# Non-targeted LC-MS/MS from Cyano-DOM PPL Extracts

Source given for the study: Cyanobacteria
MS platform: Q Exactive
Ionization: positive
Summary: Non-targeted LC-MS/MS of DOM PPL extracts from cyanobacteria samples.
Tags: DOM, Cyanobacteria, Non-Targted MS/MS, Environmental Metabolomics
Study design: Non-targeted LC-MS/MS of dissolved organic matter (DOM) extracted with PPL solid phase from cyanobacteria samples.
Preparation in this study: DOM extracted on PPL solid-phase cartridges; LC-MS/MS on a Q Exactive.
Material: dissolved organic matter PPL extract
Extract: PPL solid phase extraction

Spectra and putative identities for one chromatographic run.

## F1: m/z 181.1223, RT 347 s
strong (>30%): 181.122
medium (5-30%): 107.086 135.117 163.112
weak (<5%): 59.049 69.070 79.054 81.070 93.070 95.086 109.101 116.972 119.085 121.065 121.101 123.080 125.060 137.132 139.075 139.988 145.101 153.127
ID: Neutral formula C11H16O2 ([M+H]+); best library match Dihydroactinidiolide, SMILES C1=C2C(C)(C)CCCC2(C)OC1=O. Compound class: Organoheterocyclic compounds > Benzofurans.
Peaks: 181.122 C11H17O2+ (precursor) | 163.112 C11H15O+ (loss of H2O) | 153.127 C10H17O+ (loss of CO) | 145.101 C11H13+ (loss of 2 H2O) | 139.075 C8H11O2+ (loss of C3H6) | 137.132 C10H17+ (loss of CO2) | 135.117 C10H15+ (loss of CH2O2) | 125.060 C7H9O2+ (loss of C4H8) | 123.080 C8H11O+ (loss of C3H6O) | 121.101 C9H13+ (loss of C2H4O2) | 119.085 C9H11+ (loss of C2H6O2) | 109.101 C8H13+ (loss of C3H4O2) | 107.086 C8H11+ (loss of C3H6O2) | 95.086 C7H11+ (loss of C4H6O2) | 93.070 C7H9+ (loss of C4H8O2) | 81.070 C6H9+ | 69.070 C5H9+ | 59.049 C3H7O+

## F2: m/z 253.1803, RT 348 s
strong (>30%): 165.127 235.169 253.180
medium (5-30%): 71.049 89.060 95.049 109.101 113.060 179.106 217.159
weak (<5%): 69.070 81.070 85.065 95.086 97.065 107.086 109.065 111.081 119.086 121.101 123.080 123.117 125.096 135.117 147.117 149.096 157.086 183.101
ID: Likely formula C15H24O3 ([M+H]+, ion C15H25O3+). Confidence 0.90.
Peaks: 253.180 C15H25O3+ (precursor) | 235.169 C15H23O2+ (loss of H2O) | 217.159 C15H21O+ (loss of 2 H2O) | 183.101 C10H15O3+ (loss of C5H10) | 179.106 C11H15O2+ (loss of C4H10O) | 165.127 C11H17O+ (loss of C4H8O2) | 157.086 C8H13O3+ (loss of C7H12) | 149.096 C10H13O+ | 147.117 C11H15+ | 135.117 C10H15+ | 125.096 C8H13O+ | 123.117 C9H15+ | 123.080 C8H11O+ | 121.101 C9H13+ | 119.086 C9H11+ | 113.060 C6H9O2+ | 111.081 C7H11O+ | 109.101 C8H13+ | 109.065 C7H9O+ | 107.086 C8H11+ | 97.065 C6H9O+ | 95.086 C7H11+ | 95.049 C6H7O+ | 85.065 C5H9O+ | 81.070 C6H9+ | 71.049 C4H7O+ | 69.070 C5H9+

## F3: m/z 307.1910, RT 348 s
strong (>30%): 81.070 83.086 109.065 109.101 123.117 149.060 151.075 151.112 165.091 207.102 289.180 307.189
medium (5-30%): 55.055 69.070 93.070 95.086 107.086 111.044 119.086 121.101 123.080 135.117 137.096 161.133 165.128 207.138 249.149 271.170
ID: The ion is C18H27O4+. Confidence 0.99.
Peaks: 307.189 C18H27O4+ (precursor) | 289.180 C18H25O3+ (loss of H2O) | 271.170 C18H23O2+ (loss of 2 H2O) | 249.149 C15H21O3+ (loss of C3H6O) | 207.138 C13H19O2+ | 207.102 C12H15O3+ | 165.128 C11H17O+ | 165.091 C10H13O2+ | 161.133 C12H17+ | 151.112 C10H15O+ | 151.075 C9H11O2+ | 149.060 C9H9O2+ | 137.096 C9H13O+ | 135.117 C10H15+ | 123.117 C9H15+ | 123.080 C8H11O+ | 121.101 C9H13+ | 119.086 C9H11+ | 111.044 C6H7O2+ | 109.101 C8H13+ | 109.065 C7H9O+ | 107.086 C8H11+ | 95.086 C7H11+ | 93.070 C7H9+ | 83.086 C6H11+ | 81.070 C6H9+ | 69.070 C5H9+ | 55.055 C4H7+

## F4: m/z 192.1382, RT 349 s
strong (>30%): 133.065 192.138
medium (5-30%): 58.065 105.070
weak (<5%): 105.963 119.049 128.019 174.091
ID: The ion is C12H18NO+. Confidence 0.91.
Peaks: 192.138 C12H18NO+ (precursor) | 133.065 C9H9O+ (loss of C3H9N) | 105.070 C8H9+ (loss of C4H9NO) | 58.065 C3H8N+
Possible structures for C12H18NO [M]+ (probability): (4-acetylphenyl)methyl-trimethylazanium, CC(=O)c1ccc(C[N+](C)(C)C)cc1, p=30% | not listed, p=70%

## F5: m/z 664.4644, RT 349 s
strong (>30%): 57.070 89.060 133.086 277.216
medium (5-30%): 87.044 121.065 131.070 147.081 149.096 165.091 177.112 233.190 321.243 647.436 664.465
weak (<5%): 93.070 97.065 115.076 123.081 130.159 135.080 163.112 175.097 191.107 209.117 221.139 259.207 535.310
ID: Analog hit: Nonoxynol-9 | CCCCCCCCCc1ccc(OCCOCCOCCOCCOCCOCCOCCOCCOCCO)cc1 | [M+NH4]+ | delta +30.0106 | +CH2O. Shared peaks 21, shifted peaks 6. Ion C34H66NO11+, neutral C34H62O11. The scaffold is a hypothesis.
Peaks: 664.465 C34H66NO11+ (precursor) | 647.436 C34H63O11+ (loss of NH3) | 321.243 C20H33O3+ | 277.216 C18H29O2+ | 221.139 C10H21O5+ | 209.117 C12H17O3+ | 191.107 C12H15O2+ | 177.112 C8H17O4+ | 175.097 C8H15O4+ | 165.091 C10H13O2+ | 163.112 C11H15O+ | 149.096 C10H13O+ | 147.081 C10H11O+ | 135.080 C9H11O+ | 133.086 C6H13O3+ | 131.070 C6H11O3+ | 123.081 C8H11O+ | 121.065 C8H9O+ | 93.070 C7H9+ | 89.060 C4H9O2+ | 87.044 C4H7O2+ | 57.070 C4H9+

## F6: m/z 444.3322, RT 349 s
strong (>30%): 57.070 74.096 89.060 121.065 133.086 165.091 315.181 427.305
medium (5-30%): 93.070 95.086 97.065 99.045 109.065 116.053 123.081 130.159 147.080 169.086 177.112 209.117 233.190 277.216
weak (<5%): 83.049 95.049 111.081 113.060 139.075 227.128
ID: The ion is C24H46NO6+. Likely class: Benzene and substituted derivatives. Confidence 1.00.
Peaks: 427.305 C24H43O6+ (loss of NH3) | 315.181 C16H27O6+ | 233.190 C16H25O+ | 227.128 C12H19O4+ | 209.117 C12H17O3+ | 169.086 C9H13O3+ | 165.091 C10H13O2+ | 147.080 C10H11O+ | 139.075 C8H11O2+ | 123.081 C8H11O+ | 121.065 C8H9O+ | 113.060 C6H9O2+ | 111.081 C7H11O+ | 109.065 C7H9O+ | 99.045 C5H7O2+ | 97.065 C6H9O+ | 95.086 C7H11+ | 95.049 C6H7O+ | 93.070 C7H9+ | 83.049 C5H7O+ | 57.070 C4H9+

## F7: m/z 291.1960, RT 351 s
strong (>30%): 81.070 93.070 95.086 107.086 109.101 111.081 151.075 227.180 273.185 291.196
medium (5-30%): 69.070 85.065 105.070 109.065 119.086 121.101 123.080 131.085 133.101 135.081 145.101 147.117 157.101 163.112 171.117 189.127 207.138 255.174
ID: The ion is C18H27O3+. Confidence 1.00.
Peaks: 291.196 C18H27O3+ (precursor) | 273.185 C18H25O2+ (loss of H2O) | 255.174 C18H23O+ (loss of 2 H2O) | 227.180 C17H23+ (loss of CH2O2 + H2O) | 207.138 C13H19O2+ (loss of C5H8O) | 189.127 C13H17O+ | 171.117 C13H15+ | 163.112 C11H15O+ | 157.101 C12H13+ | 151.075 C9H11O2+ | 147.117 C11H15+ | 145.101 C11H13+ | 135.081 C9H11O+ | 133.101 C10H13+ | 131.085 C10H11+ | 123.080 C8H11O+ | 121.101 C9H13+ | 119.086 C9H11+ | 111.081 C7H11O+ | 109.101 C8H13+ | 109.065 C7H9O+ | 107.086 C8H11+ | 105.070 C8H9+ | 95.086 C7H11+ | 93.070 C7H9+ | 85.065 C5H9O+ | 81.070 C6H9+ | 69.070 C5H9+

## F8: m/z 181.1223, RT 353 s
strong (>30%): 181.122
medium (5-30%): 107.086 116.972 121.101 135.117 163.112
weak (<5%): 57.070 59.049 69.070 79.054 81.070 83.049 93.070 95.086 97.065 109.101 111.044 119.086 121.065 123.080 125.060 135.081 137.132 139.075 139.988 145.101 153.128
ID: [M+H]+, C11H16O2, CC1(C)CCCC2(C)OC(=O)C=C12, Dihydroactinidiolide [level 2]. (Organoheterocyclic compounds / Benzofurans).
Peaks: 181.122 C11H17O2+ (precursor) | 163.112 C11H15O+ (loss of H2O) | 153.128 C10H17O+ (loss of CO) | 145.101 C11H13+ (loss of 2 H2O) | 139.075 C8H11O2+ (loss of C3H6) | 137.132 C10H17+ (loss of CO2) | 135.117 C10H15+ (loss of CH2O2) | 125.060 C7H9O2+ (loss of C4H8) | 123.080 C8H11O+ (loss of C3H6O) | 121.101 C9H13+ (loss of C2H4O2) | 121.065 C8H9O+ (loss of C3H8O) | 119.086 C9H11+ (loss of C2H6O2) | 111.044 C6H7O2+ (loss of C5H10) | 109.101 C8H13+ (loss of C3H4O2) | 107.086 C8H11+ (loss of C3H6O2) | 97.065 C6H9O+ (loss of C5H8O) | 95.086 C7H11+ (loss of C4H6O2) | 93.070 C7H9+ (loss of C4H8O2) | 81.070 C6H9+ | 79.054 C6H7+ | 69.070 C5H9+ | 59.049 C3H7O+ | 57.070 C4H9+

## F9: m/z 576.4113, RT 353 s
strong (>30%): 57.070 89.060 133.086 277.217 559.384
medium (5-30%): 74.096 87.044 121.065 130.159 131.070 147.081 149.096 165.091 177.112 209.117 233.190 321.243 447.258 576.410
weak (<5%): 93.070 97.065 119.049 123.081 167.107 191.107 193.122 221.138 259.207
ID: The ion is C30H58NO9+. Confidence 1.00.
Peaks: 576.410 C30H58NO9+ (precursor) | 559.384 C30H55O9+ (loss of NH3) | 447.258 C22H39O9+ | 277.217 C18H29O2+ | 233.190 C16H25O+ | 221.138 C10H21O5+ | 209.117 C12H17O3+ | 177.112 C8H17O4+ | 165.091 C10H13O2+ | 149.096 C10H13O+ | 147.081 C10H11O+ | 133.086 C6H13O3+ | 131.070 C6H11O3+ | 123.081 C8H11O+ | 121.065 C8H9O+ | 97.065 C6H9O+ | 89.060 C4H9O2+ | 87.044 C4H7O2+ | 57.070 C4H9+

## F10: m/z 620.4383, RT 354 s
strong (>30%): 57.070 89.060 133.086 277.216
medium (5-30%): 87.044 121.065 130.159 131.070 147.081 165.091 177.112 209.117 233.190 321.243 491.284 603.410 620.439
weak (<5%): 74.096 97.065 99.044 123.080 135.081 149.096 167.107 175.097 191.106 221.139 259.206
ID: The ion is C32H62NO10+. Confidence 1.00.
Peaks: 620.439 C32H62NO10+ (precursor) | 603.410 C32H59O10+ (loss of NH3) | 491.284 C24H43O10+ | 321.243 C20H33O3+ | 277.216 C18H29O2+ | 233.190 C16H25O+ | 221.139 C10H21O5+ | 209.117 C12H17O3+ | 177.112 C8H17O4+ | 165.091 C10H13O2+ | 149.096 C10H13O+ | 147.081 C10H11O+ | 133.086 C6H13O3+ | 131.070 C6H11O3+ | 121.065 C8H9O+ | 89.060 C4H9O2+ | 87.044 C4H7O2+ | 57.070 C4H9+

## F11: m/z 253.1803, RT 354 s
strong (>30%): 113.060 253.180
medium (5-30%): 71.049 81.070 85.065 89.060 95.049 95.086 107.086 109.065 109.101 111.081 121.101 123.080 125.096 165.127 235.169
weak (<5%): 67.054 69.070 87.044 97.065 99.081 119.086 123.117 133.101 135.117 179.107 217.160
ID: Likely formula C15H24O3 ([M+H]+, ion C15H25O3+). Confidence 0.85.
Peaks: 253.180 C15H25O3+ (precursor) | 235.169 C15H23O2+ (loss of H2O) | 179.107 C11H15O2+ (loss of C4H10O) | 165.127 C11H17O+ (loss of C4H8O2) | 125.096 C8H13O+ | 123.117 C9H15+ | 123.080 C8H11O+ | 121.101 C9H13+ | 119.086 C9H11+ | 113.060 C6H9O2+ | 111.081 C7H11O+ | 109.101 C8H13+ | 109.065 C7H9O+ | 107.086 C8H11+ | 95.086 C7H11+ | 95.049 C6H7O+ | 87.044 C4H7O2+ | 85.065 C5H9O+ | 81.070 C6H9+ | 71.049 C4H7O+ | 69.070 C5H9+ | 67.054 C5H7+

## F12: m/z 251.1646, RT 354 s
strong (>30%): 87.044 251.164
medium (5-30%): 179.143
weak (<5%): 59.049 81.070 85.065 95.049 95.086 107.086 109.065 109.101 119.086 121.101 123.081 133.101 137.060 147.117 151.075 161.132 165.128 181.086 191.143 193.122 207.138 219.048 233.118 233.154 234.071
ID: The ion is C15H23O3+. Confidence 1.00.
Peaks: 251.164 C15H23O3+ (precursor) | 193.122 C12H17O2+ (loss of C3H6O) | 179.143 C12H19O+ (loss of C3H4O2) | 109.101 C8H13+ | 87.044 C4H7O2+ | 59.049 C3H7O+

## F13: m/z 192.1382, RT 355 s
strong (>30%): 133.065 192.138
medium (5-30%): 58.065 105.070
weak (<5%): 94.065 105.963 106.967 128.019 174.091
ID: The ion is C12H18NO+. Confidence 0.91.
Peaks: 192.138 C12H18NO+ (precursor) | 133.065 C9H9O+ (loss of C3H9N) | 105.070 C8H9+ (loss of C4H9NO) | 58.065 C3H8N+
Possible structures for C12H18NO [M]+ (probability): (4-acetylphenyl)methyl-trimethylazanium, CC(=O)c1ccc(C[N+](C)(C)C)cc1, p=30% | not listed, p=70%

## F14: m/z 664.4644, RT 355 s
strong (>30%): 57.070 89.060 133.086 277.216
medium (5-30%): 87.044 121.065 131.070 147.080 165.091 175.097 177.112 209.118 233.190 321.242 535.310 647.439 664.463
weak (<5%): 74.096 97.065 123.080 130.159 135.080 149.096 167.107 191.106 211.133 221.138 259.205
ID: Level 3: related to the [M+NH4]+ ion of Nonoxynol-9, CCCCCCCCCc1ccc(OCCOCCOCCOCCOCCOCCOCCOCCOCCO)cc1, with +CH2O (+30.0106 Da). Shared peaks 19, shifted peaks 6. Likely C34H62O11, observed as [M+NH4]+. The formula is firmer than the structure.
Peaks: 664.463 C34H66NO11+ (precursor) | 647.439 C34H63O11+ (loss of NH3) | 321.242 C20H33O3+ | 277.216 C18H29O2+ | 221.138 C10H21O5+ | 211.133 C12H19O3+ | 209.118 C12H17O3+ | 191.106 C12H15O2+ | 177.112 C8H17O4+ | 175.097 C8H15O4+ | 165.091 C10H13O2+ | 149.096 C10H13O+ | 147.080 C10H11O+ | 135.080 C9H11O+ | 133.086 C6H13O3+ | 131.070 C6H11O3+ | 123.080 C8H11O+ | 121.065 C8H9O+ | 89.060 C4H9O2+ | 87.044 C4H7O2+ | 57.070 C4H9+

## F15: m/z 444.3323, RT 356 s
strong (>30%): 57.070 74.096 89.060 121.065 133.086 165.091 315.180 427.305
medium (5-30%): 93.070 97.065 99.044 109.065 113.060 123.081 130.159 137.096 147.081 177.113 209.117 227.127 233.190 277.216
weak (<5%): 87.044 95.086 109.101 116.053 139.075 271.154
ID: The ion is C24H46NO6+. Likely class: Benzene and substituted derivatives. Confidence 1.00.
Peaks: 427.305 C24H43O6+ (loss of NH3) | 315.180 C16H27O6+ | 233.190 C16H25O+ | 227.127 C12H19O4+ | 209.117 C12H17O3+ | 165.091 C10H13O2+ | 147.081 C10H11O+ | 137.096 C9H13O+ | 123.081 C8H11O+ | 121.065 C8H9O+ | 113.060 C6H9O2+ | 109.101 C8H13+ | 109.065 C7H9O+ | 99.044 C5H7O2+ | 97.065 C6H9O+ | 93.070 C7H9+ | 87.044 C4H7O2+ | 57.070 C4H9+

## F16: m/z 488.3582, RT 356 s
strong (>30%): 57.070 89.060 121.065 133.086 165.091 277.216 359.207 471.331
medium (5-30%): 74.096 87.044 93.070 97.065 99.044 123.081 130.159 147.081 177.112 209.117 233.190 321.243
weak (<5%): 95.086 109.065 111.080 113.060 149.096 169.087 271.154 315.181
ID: The ion is C26H50NO7+. Likely class: Benzene and substituted derivatives. Confidence 1.00.
Peaks: 471.331 C26H47O7+ (loss of NH3) | 359.207 C18H31O7+ | 315.181 C16H27O6+ | 233.190 C16H25O+ | 209.117 C12H17O3+ | 165.091 C10H13O2+ | 149.096 C10H13O+ | 147.081 C10H11O+ | 123.081 C8H11O+ | 121.065 C8H9O+ | 111.080 C7H11O+ | 109.065 C7H9O+ | 99.044 C5H7O2+ | 97.065 C6H9O+ | 93.070 C7H9+ | 87.044 C4H7O2+ | 57.070 C4H9+

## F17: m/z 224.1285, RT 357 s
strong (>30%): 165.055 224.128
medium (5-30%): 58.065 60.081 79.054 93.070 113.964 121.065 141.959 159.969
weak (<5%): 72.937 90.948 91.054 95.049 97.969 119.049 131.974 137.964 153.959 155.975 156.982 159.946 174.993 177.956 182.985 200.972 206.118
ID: The ion is C12H18NO3+. Confidence 1.00.
Peaks: 224.128 C12H18NO3+ (precursor) | 165.055 C9H9O3+ (loss of C3H9N) | 121.065 C8H9O+ | 119.049 C8H7O+ | 93.070 C7H9+ | 91.054 C7H7+ | 79.054 C6H7+ | 60.081 C3H10N+ | 58.065 C3H8N+

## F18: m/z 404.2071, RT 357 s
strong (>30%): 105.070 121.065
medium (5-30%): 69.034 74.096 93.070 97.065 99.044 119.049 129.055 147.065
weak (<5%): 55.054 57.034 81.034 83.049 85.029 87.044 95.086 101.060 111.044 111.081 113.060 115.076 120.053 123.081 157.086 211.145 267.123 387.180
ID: Likely formula C22H26O6 ([M+NH4]+, ion C22H30NO6+). Confidence 0.96.
Peaks: 147.065 C6H11O4+ | 129.055 C6H9O3+ | 121.065 C8H9O+ | 119.049 C8H7O+ | 111.044 C6H7O2+ | 105.070 C8H9+ | 99.044 C5H7O2+ | 97.065 C6H9O+ | 93.070 C7H9+ | 69.034 C4H5O+
Possible structures for C22H26O6 [M+NH4]+ (probability): Cc1ccc(C2OC3COC(c4ccc(C)cc4)OC3C(C(O)CO)O2)cc1, p=47% | Cc1ccc(C2OCC(C(O)C(O)C3COC(c4ccc(C)cc4)O3)O2)cc1, p=9% | Cc1ccccc1C1OC2COC(c3ccccc3C)OC2C(C(O)CO)O1, p=4% | Cc1ccc(C2OCC(C3OC(c4ccc(C)cc4)OC3C(O)CO)O2)cc1, p=3% | not listed, p=37%

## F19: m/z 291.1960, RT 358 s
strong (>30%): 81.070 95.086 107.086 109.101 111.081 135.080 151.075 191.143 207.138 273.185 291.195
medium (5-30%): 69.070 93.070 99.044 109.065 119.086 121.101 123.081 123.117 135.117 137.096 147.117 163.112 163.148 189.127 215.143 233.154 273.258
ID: The ion is C18H27O3+. Confidence 0.99.
Peaks: 291.195 C18H27O3+ (precursor) | 273.185 C18H25O2+ (loss of H2O) | 233.154 C15H21O2+ (loss of C3H6O) | 215.143 C15H19O+ (loss of C3H8O2) | 207.138 C13H19O2+ (loss of C5H8O) | 191.143 C13H19O+ | 189.127 C13H17O+ | 163.148 C12H19+ | 163.112 C11H15O+ | 151.075 C9H11O2+ | 147.117 C11H15+ | 137.096 C9H13O+ | 135.117 C10H15+ | 135.080 C9H11O+ | 123.117 C9H15+ | 123.081 C8H11O+ | 121.101 C9H13+ | 119.086 C9H11+ | 111.081 C7H11O+ | 109.101 C8H13+ | 109.065 C7H9O+ | 107.086 C8H11+ | 99.044 C5H7O2+ | 95.086 C7H11+ | 93.070 C7H9+ | 81.070 C6H9+ | 69.070 C5H9+

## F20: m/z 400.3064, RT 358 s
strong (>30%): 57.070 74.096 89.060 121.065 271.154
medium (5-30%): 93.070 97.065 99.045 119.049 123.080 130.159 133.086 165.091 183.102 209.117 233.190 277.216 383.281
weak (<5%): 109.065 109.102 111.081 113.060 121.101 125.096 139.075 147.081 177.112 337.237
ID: The ion is C22H42NO5+. Likely class: Benzene and substituted derivatives. Confidence 1.00.
Peaks: 383.281 C22H39O5+ (loss of NH3) | 337.237 C20H33O4+ (loss of C2H9NO) | 271.154 C14H23O5+ | 209.117 C12H17O3+ | 183.102 C10H15O3+ | 165.091 C10H13O2+ | 147.081 C10H11O+ | 139.075 C8H11O2+ | 125.096 C8H13O+ | 123.080 C8H11O+ | 121.101 C9H13+ | 121.065 C8H9O+ | 119.049 C8H7O+ | 113.060 C6H9O2+ | 111.081 C7H11O+ | 109.102 C8H13+ | 109.065 C7H9O+ | 99.045 C5H7O2+ | 97.065 C6H9O+ | 93.070 C7H9+ | 57.070 C4H9+

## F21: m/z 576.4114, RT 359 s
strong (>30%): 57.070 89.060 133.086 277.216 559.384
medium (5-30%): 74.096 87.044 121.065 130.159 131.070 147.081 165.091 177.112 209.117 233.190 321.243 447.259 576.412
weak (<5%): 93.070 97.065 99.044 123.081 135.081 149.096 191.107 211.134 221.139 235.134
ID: The ion is C30H58NO9+. Confidence 1.00.
Peaks: 576.412 C30H58NO9+ (precursor) | 559.384 C30H55O9+ (loss of NH3) | 447.259 C22H39O9+ | 277.216 C18H29O2+ | 233.190 C16H25O+ | 221.139 C10H21O5+ | 209.117 C12H17O3+ | 177.112 C8H17O4+ | 165.091 C10H13O2+ | 149.096 C10H13O+ | 147.081 C10H11O+ | 133.086 C6H13O3+ | 131.070 C6H11O3+ | 123.081 C8H11O+ | 121.065 C8H9O+ | 97.065 C6H9O+ | 89.060 C4H9O2+ | 87.044 C4H7O2+ | 57.070 C4H9+

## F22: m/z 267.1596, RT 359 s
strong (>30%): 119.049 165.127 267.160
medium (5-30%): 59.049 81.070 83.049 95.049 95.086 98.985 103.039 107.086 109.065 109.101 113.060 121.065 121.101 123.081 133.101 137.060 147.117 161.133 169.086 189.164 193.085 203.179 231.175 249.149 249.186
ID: The ion is C15H23O4+. Confidence 1.00.
Peaks: 267.160 C15H23O4+ (precursor) | 249.149 C15H21O3+ (loss of H2O) | 193.085 C11H13O3+ (loss of C4H10O) | 189.164 C14H21+ (loss of CH2O4) | 169.086 C9H13O3+ (loss of C6H10O) | 165.127 C11H17O+ | 161.133 C12H17+ | 147.117 C11H15+ | 137.060 C8H9O2+ | 133.101 C10H13+ | 123.081 C8H11O+ | 121.101 C9H13+ | 121.065 C8H9O+ | 119.049 C8H7O+ | 113.060 C6H9O2+ | 109.101 C8H13+ | 109.065 C7H9O+ | 107.086 C8H11+ | 103.039 C4H7O3+ | 95.086 C7H11+ | 95.049 C6H7O+ | 83.049 C5H7O+ | 81.070 C6H9+ | 59.049 C3H7O+
